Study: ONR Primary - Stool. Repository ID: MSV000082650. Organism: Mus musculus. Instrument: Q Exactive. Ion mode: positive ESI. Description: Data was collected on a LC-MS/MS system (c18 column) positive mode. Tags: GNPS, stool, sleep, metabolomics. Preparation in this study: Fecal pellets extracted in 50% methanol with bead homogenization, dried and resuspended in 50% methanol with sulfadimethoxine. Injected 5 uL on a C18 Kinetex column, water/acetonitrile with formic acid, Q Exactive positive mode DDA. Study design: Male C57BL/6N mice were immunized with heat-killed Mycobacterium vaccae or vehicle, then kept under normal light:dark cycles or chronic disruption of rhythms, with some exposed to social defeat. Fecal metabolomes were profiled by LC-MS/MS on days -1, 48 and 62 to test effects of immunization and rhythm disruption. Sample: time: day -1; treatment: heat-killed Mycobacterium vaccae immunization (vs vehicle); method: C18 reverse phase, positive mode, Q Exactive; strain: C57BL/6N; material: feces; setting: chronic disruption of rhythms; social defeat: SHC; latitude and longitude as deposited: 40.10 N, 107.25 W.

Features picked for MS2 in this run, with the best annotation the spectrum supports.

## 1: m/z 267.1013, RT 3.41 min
51.0479 23
107.0492 131 C7H7O+ (C10H8O2 lost)
145.0654 39 C10H9O+ (C7H6O2 lost)
179.0852 50 C14H11+ (C3H4O3 lost)
207.0802 66 C15H11O+ (C2H4O2 lost)
221.0965 292 C16H13O+ (CH2O2 lost)
225.0915 281 C15H13O2+ (C2H2O lost)
239.1071 33 C16H15O2+ (CO lost)
249.0912 500 C17H13O2+ (H2O lost)
249.1473 36
267.1005 999 C17H15O3+ (precursor)
-> Composition C17H15O3+; not identified further. (p = 1.00)

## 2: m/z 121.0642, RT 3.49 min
53.0392 87 C4H5+ (C4H4O lost)
79.0545 69 C6H7+ (C2H2O lost)
91.0544 291 C7H7+ (CH2O lost)
93.0701 542 C7H9+ (CO lost)
95.0493 65 C6H7O+ (C2H2 lost)
97.0079 41
103.0544 423 C8H7+ (H2O lost)
105.0699 23
121.0650 999 C8H9O+ (precursor)
-> Composition C8H9O+; not identified further. Likely class: Benzene and substituted derivatives. (p = 1.00)

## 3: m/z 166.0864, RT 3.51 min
84.9600 41
103.0540 22 C8H7+ (CH5NO2 lost)
106.0653 388 C7H8N+ (C2H4O2 lost)
107.0729 72 C7H9N+•
120.0809 255 C8H10N+ (CH2O2 lost)
124.0872 35
142.9669 47
166.0866 999 C9H12NO2+ (precursor)
-> Ion C9H12NO2+, likely [M+H]+ of C9H11NO2; structure open. (p = 0.98).
Chance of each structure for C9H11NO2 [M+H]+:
  3-(3-aminophenyl)propanoic acid, Nc1cccc(CCC(=O)O)c1 0.23
  3-(4-Aminophenyl)propionic acid, Nc1ccc(CCC(=O)O)cc1 0.04
  not listed 0.73

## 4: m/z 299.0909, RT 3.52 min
107.0492 999 C7H7O+ (C10H8O4 lost)
136.1491 42
239.0710 195 C15H11O3+ (C2H4O2 lost)
253.0868 304 C16H13O3+ (CH2O2 lost)
299.0914 59 C17H15O5+ (precursor)
-> Composition C17H15O5+; not identified further. (p = 1.00)

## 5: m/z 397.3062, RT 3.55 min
62.8841 52
67.0545 95 C5H7+
72.0812 417 C4H10N+
81.0701 145 C6H9+
123.9993 76
144.8133 73
255.1766 90
258.2122 78
264.2442 65
344.2578 135 C22H34NO2+ (2 H2O + NH3 lost)
361.2856 367 C22H37N2O2+ (2 H2O lost)
379.2957 999 C22H39N2O3+ (H2O lost)
397.3063 481 C22H41N2O4+ (precursor)
-> Ion C22H41N2O4+, likely [M+H]+ of C22H40N2O4; structure open. Likely class: Fatty Acyls. (p = 0.87).
Chance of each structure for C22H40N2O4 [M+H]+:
  CCCCCC(O)C=CC1C(O)CC(=O)C1CCCCC(=O)NCCCCN (in silico) 0.13
  not listed 0.87

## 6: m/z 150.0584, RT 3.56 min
56.0501 999 C3H6N+ (C2H6O2S lost)
61.0111 303 C2H5S+ (C3H7NO2 lost)
81.0702 56
87.0267 89 C4H7S+ (CH5NO2 lost)
93.0700 193
102.0549 212 C4H8NO2+ (CH4S lost)
104.0528 758 C4H10NS+ (CH2O2 lost)
121.1012 44
133.0317 697 C5H9O2S+ (NH3 lost)
-> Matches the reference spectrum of Methionine. Formula C5H11NO2S, ion [M+H]+, structure CSCCC(N)C(=O)O. Compound class: Organic acids and derivatives / Carboxylic acids and derivatives.

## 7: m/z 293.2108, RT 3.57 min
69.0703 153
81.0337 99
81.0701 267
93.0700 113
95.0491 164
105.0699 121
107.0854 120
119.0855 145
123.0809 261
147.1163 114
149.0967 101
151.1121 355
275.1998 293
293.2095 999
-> Unassigned.

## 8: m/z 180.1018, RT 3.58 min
107.0729 8
110.0964 31 C7H12N+ (C3H2O2 lost)
120.0809 138 C8H10N+ (C2H4O2 lost)
121.0887 92 C8H11N+•
134.0962 19 C9H12N+ (CH2O2 lost)
136.1121 45 C9H14N+ (CO2 lost)
138.0914 165 C8H12NO+ (C2H2O lost)
162.0914 72 C10H12NO+ (H2O lost)
180.1021 999 C10H14NO2+ (precursor)
-> Composition C10H14NO2+; not identified further. (p = 0.99)

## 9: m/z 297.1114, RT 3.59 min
107.0493 74 C7H7O+ (C11H10O3 lost)
123.0442 66 C7H7O2+ (C11H10O2 lost)
133.0649 603 C9H9O+ (C9H8O3 lost)
149.0599 999 C9H9O2+ (C9H8O2 lost)
165.0544 64 C9H9O3+ (C9H8O lost)
279.1008 99 C18H15O3+ (H2O lost)
297.1126 237 C18H17O4+ (precursor)
-> Composition C18H17O4+; not identified further. (p = 1.00)

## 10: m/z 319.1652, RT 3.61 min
124.0758 66 C7H10NO+ (C10H13NO3 lost)
134.0603 42 C8H8NO+ (C9H15NO3 lost)
148.0758 999 C9H10NO+ (C8H13NO3 lost)
149.0818 40
166.0864 991 C9H12NO2+ (C8H11NO2 lost)
194.0813 589 C10H12NO3+ (C7H11NO lost)
209.1328 190 C16H17+ (CH6N2O4 lost)
273.1598 201 C16H21N2O2+ (CH2O2 lost)
301.1542 95 C17H21N2O3+ (H2O lost)
-> Ion C17H23N2O4+, likely [M+H]+ of C17H22N2O4; structure open. (p = 0.86)

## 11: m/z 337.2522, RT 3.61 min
81.0703 48 C6H9+
85.0648 63 C5H9O+
171.1171 66 C13H15+ (C11H18O lost)
183.1171 70 C14H15+ (C10H18O lost)
199.1484 50 C15H19+ (C9H14O lost)
209.1326 999 C16H17+ (C8H16O lost)
210.1359 68
223.1478 55 C17H19+ (C7H14O lost)
227.1433 455 C16H19O+ (C8H14 lost)
237.1633 59 C18H21+ (C6H12O lost)
293.2248 70
319.2422 496 C24H31+ (H2O lost)
320.2446 54
337.2526 731 C24H33O+ (precursor)
-> Ion formula probably C24H33O+. (p = 0.84)

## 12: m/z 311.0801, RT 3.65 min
68.0498 53
92.0495 53 C6H6N+ from *c1ccc(N)cc1
108.0444 324 C6H6NO+
154.0613 33 C6H8N3O2+ from *Nc1cc(OC)nc(OC)n1
155.0689 48
156.0114 660 C6H6NO2S+ from *S(=O)(=O)c1ccc(N)cc1
156.0769 771 C6H10N3O2+ from *Nc1cc(OC)nc(OC)n1
173.0586 33
218.0231 122 C6H8N3O4S+ from *S(=O)(=O)Nc1cc(OC)nc(OC)n1
245.1035 165 C12H13N4O2+ (H2O2S lost)
311.0805 999 C12H15N4O4S+ (precursor)
-> Putatively Sulfadimethoxine (C12H14N4O4S, [M+H]+): c1cc(S(=O)(=O)Nc2cc(OC)nc(OC)n2)ccc1N. Belongs to Benzene and substituted derivatives.

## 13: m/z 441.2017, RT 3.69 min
145.0287 218 C9H5O2+
177.0546 999 C10H9O3+ feruloyl acylium
265.1550 263 C14H21N2O3+ from *NCCCCNC(=O)C=Cc1ccc(O)c(OC)c1
-> C24H28N2O6, seen as [M+H]+; assigned to Diferuloyl putrescine, COc1cc(C=CC(=O)NCCCCNC(=O)C=Cc2ccc(O)c(OC)c2)ccc1O. Likely class: Cinnamic acids and derivatives. (p = 0.93).
Chance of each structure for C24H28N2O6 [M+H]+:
  Diferuloyl putrescine, COc1cc(C=CC(=O)NCCCCNC(=O)C=Cc2ccc(O)c(OC)c2)ccc1O 0.93
  not listed 0.07

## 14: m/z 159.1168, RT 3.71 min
69.9417 25
79.9533 23
105.0703 31 C8H9+ (C4H6 lost)
117.0699 101 C9H9+ (C3H6 lost)
117.9599 24
128.9511 32
131.0858 310 C10H11+ (C2H4 lost)
144.0571 36
144.0934 120 C11H12+•
159.1170 999 C12H15+ (precursor)
-> Composition C12H15+; not identified further. (p = 1.00)

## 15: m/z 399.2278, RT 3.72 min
69.0704 46 C5H9+
86.0965 999 C5H12N+
121.0648 165 C8H9O+
149.0597 158 C9H9O2+
234.1489 352 C14H20NO2+ (C9H11NO2 lost)
251.1755 686 C14H23N2O2+ (C9H8O2 lost)
399.2278 260 C23H31N2O4+ (precursor)
-> Ion C23H31N2O4+, likely [M+H]+ of C23H30N2O4; structure open. Likely class: Phenols. (p = 0.99)

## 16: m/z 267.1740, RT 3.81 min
81.0701 86 C6H9+ (C13H14O lost)
95.0856 83 C7H11+ (C12H12O lost)
167.0858 75 C13H11+ (C6H12O lost)
169.1013 176 C13H13+ (C6H10O lost)
173.0964 142 C12H13O+ (C7H10 lost)
183.1171 100 C14H15+ (C5H8O lost)
187.1118 143 C13H15O+ (C6H8 lost)
197.0963 126 C14H13O+ (C5H10 lost)
207.1175 90 C16H15+ (C3H8O lost)
209.1326 168 C16H17+ (C3H6O lost)
211.1120 999 C15H15O+ (C4H8 lost)
225.1283 126 C16H17O+ (C3H6 lost)
249.1645 144 C19H21+ (H2O lost)
267.1744 773 C19H23O+ (precursor)
-> Composition C19H23O+; not identified further. (p = 0.99)

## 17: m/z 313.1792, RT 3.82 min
169.1018 41 C13H13+ (C7H12O3 lost)
173.0963 134 C12H13O+ (C8H12O2 lost)
187.1125 47 C13H15O+ (C7H10O2 lost)
209.1327 95 C16H17+ (C4H8O3 lost)
211.1120 423 C15H15O+ (C5H10O2 lost)
249.1647 42 C19H21+ (CH2O2 + H2O lost)
267.1744 999 C19H23O+ (CH2O2 lost)
268.1776 96
313.1812 82 C20H25O3+ (precursor)
-> Composition C20H25O3+; not identified further. (p = 1.00)

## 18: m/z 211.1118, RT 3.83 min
66.9992 163
105.9798 211
115.8725 163
147.8452 180
168.0937 465 C13H12+•
169.1013 999 C13H13+ (C2H2O lost)
183.1172 227 C14H15+ (CO lost)
189.1441 226
193.0874 195
-> Composition C15H15O+; not identified further. (p = 0.90).
Chance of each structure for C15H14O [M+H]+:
  7-methyl-3,4-dihydro-1H-anthracen-2-one, Cc1ccc2cc3c(cc2c1)CC(=O)CC3 0.11
  6-methyl-3,4-dihydro-1H-anthracen-2-one, Cc1ccc2cc3c(cc2c1)CCC(=O)C3 0.09
  9-methyl-3,4-dihydro-1H-anthracen-2-one, Cc1c2c(cc3ccccc13)CCC(=O)C2 0.08
  not listed 0.72

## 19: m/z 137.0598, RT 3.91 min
51.0013 11
67.0546 41 C5H7+ (C3H2O2 lost)
69.0338 16 C4H5O+ (C4H4O lost)
79.0545 46 C6H7+ (C2H2O2 lost)
81.0701 107 C6H9+ (C2O2 lost)
91.0546 19 C7H7+ (CH2O2 lost)
92.9767 9
95.0857 49
96.0444 13
109.0650 158 C7H9O+ (CO lost)
109.1015 22
122.0366 25 C7H6O2+•
137.0599 999 C8H9O2+ (precursor)
-> Composition C8H9O2+; not identified further. (p = 1.00)

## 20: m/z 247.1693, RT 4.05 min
81.0703 62 C6H9+ (C10H14O2 lost)
83.8970 63
95.0856 141 C7H11+ (C9H12O2 lost)
107.0855 121 C8H11+ (C8H12O2 lost)
109.1012 123 C8H13+ (C8H10O2 lost)
124.0870 125
145.1014 82 C11H13+ (C5H10O2 lost)
187.1121 60 C13H15O+ (C3H8O lost)
187.1486 94 C14H19+ (C2H4O2 lost)
201.1643 128 C15H21+ (CH2O2 lost)
229.1586 155 C16H21O+ (H2O lost)
245.1302 74
247.1696 999 C16H23O2+ (precursor)
-> Composition C16H23O2+; not identified further. (p = 1.00)
